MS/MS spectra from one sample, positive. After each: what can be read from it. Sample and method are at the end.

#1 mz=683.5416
Dominant (20-100%): 353.269; 515.399 [C29H55O7+]; 350.260; 515.900; 354.270; 231.144; 350.761 | Intermediate (5-20%): 516.400; 387.243; 223.050
Composition C38H76NaO8+; not identified further. Elutes at 9.1 min.

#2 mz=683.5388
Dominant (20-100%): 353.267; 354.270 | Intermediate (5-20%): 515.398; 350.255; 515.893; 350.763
Composition C38H76NaO8+; not identified further. Elutes at 9.0 min.

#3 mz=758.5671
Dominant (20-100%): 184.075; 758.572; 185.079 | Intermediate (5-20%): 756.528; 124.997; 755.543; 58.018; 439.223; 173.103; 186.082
Lipid: PC 34:2 (C42H80NO8P, [M+H]+). Elutes at 11.5 min.

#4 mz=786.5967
Dominant (20-100%): 184.074 [C5H15NO4P+]; 786.601 [precursor]; 783.566 | Intermediate (5-20%): 782.558; 185.078; 784.586; 146.980; 603.539 [C39H71O4+]; 700.947; 526.308
Composition C44H85NO8P+; not identified further. Class: Glycerophospholipids. Elutes at 10.5 min.

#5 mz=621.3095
Dominant (20-100%): 621.310 [precursor]; 223.052; 279.117; 565.245 [C29H43O7P2+ (C4H8 lost)]; 509.186 [C25H35O7P2+]; 271.207 [C19H27O+]; 453.124 [C21H27O7P2+]; 335.179; 566.252 | Intermediate (5-20%): 397.062 [C17H19O7P2+]
Ion C33H51O7P2+, likely [M+H]+ of C33H50O7P2; structure open. Elutes at 11.0 min.
Candidates for C33H50O7P2 [M+H]+, with the chance of each: CC(C)(C)c1ccc(OP2OCC3(CO2)COP(=O)(Oc2ccc(C(C)(C)C)cc2C(C)(C)C)OC3)c(C(C)(C)C)c1, p=0.11; other, p=0.89

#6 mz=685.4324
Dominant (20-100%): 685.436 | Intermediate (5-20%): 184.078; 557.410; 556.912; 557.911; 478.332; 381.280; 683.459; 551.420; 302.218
No confident match or formula. Elutes at 9.8 min.

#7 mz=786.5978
Dominant (20-100%): 184.074; 786.599 [precursor] | Intermediate (5-20%): 783.581; 185.077; 782.566; 124.999 [C2H6O4P+]; 146.984 [C4H4O4P+] | Minor (0-5%): 186.078; 784.587
Composition C44H85NO8P+; not identified further. Class: Glycerophospholipids. Elutes at 10.0 min.

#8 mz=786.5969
Dominant (20-100%): 184.074; 786.598 [precursor]; 784.588 | Intermediate (5-20%): 783.565; 782.575; 185.074; 125.002; 782.558; 603.538 [C39H71O4+]; 602.522
Fragments are those of a phosphatidylcholine. Mass fits PC 36:2, C44H84NO8P, as [M+H]+. Elutes at 10.8 min.

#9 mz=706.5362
Dominant (20-100%): 184.074 [C5H15NO4P+]; 704.548 | Intermediate (5-20%): 549.493 [C35H65O4+]; 563.501; 365.756; 513.855; 577.943; 115.839; 277.154 [C13H26O4P+]; 703.567
Fragments are those of a phosphatidylcholine. Mass fits PC 30:0, C38H76NO8P, as [M+H]+. Sum composition; the individual chains are not resolved. Elutes at 10.4 min.

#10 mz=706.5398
Dominant (20-100%): 184.075; 706.540 [precursor] | Intermediate (5-20%): 413.753; 566.566; 538.403; 537.407; 534.392 [C28H57NO6P+]; 577.293; 631.540; 661.994
PC 30:0, C38H76NO8P, [M+H]+; phosphatidylcholine by its class-specific fragments. Elutes at 9.1 min.

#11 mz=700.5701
Dominant (20-100%): 264.269 [C18H34N+]; 682.562 [C40H76NO7+ (H2O lost)]; 683.563; 520.510 [C34H66NO2+]; 521.519; 282.279 [C18H36NO+] | Intermediate (5-20%): 252.267 [C17H34N+]; 265.274; 502.502 [C34H64NO+]; 256.265 [C16H34NO+]
HexCer 18:1;O2/16:0, C40H77NO8, [M+H]+; hexosylceramide by its class-specific fragments. Elutes at 12.1 min.

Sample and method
Mass spectrometer: maXis
Run details: clinical group: chronic periodontitis; method: C18 reversed-phase UPLC, maXis Q-TOF, positive ESI; time: baseline (visit 1)
Dataset: Periodontitis
